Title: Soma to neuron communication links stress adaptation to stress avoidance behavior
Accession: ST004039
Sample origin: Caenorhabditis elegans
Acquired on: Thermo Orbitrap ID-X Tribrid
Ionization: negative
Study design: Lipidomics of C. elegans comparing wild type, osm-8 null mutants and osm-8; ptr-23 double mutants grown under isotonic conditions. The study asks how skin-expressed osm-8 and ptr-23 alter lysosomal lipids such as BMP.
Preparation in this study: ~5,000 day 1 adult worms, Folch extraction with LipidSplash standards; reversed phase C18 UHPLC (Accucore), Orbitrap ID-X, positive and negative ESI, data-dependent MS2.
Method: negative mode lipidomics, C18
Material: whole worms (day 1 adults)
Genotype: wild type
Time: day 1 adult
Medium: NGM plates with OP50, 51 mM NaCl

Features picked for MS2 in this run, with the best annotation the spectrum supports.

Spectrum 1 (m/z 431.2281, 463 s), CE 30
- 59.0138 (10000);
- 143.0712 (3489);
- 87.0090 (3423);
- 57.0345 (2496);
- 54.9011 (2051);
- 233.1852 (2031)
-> Tentative composition C21H35O9-.

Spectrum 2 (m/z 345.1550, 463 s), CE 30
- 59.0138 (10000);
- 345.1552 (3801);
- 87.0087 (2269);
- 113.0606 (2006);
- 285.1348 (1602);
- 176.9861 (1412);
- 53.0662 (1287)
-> Ion formula C16H25O8-; adduct and structure open.

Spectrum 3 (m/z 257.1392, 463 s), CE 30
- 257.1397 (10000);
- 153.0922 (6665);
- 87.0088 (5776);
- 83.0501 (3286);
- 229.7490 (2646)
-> Ion formula C13H21O5-; adduct and structure open.

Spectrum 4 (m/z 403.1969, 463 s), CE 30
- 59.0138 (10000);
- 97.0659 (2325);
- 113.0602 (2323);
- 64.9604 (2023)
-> Ion formula C19H31O9-; adduct and structure open.

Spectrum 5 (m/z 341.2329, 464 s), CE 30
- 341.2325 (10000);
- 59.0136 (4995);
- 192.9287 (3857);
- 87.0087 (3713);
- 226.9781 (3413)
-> Ion formula C19H33O5-; adduct and structure open.

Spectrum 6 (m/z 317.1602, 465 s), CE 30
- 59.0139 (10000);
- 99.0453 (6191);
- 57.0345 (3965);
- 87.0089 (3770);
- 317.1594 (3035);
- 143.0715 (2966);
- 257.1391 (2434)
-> Ion formula C15H25O7-; adduct and structure open.

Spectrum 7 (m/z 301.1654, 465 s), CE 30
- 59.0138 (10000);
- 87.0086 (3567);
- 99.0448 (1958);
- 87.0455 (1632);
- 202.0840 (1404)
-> Ion formula C15H25O6-; adduct and structure open.

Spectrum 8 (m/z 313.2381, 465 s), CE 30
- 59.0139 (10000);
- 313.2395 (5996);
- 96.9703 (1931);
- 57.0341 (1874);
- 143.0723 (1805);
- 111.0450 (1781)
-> Ion formula C18H33O4-; adduct and structure open.

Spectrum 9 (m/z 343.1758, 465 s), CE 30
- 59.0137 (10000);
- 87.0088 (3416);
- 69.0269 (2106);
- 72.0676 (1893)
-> Ion formula C17H27O7-; adduct and structure open.

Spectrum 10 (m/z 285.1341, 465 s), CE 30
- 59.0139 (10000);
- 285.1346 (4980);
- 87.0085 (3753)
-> Ion formula C14H21O6-; adduct and structure open.

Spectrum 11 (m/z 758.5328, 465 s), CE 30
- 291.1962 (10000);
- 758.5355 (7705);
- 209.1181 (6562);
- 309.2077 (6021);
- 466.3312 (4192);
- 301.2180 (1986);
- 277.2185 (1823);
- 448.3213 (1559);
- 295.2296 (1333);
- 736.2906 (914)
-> Ion formula C41H77NO9P-; adduct and structure open. Likely class: Glycerophospholipids.

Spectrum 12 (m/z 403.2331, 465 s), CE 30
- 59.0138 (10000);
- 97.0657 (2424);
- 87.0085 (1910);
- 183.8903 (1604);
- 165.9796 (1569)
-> Ion formula C20H35O8-; adduct and structure open.
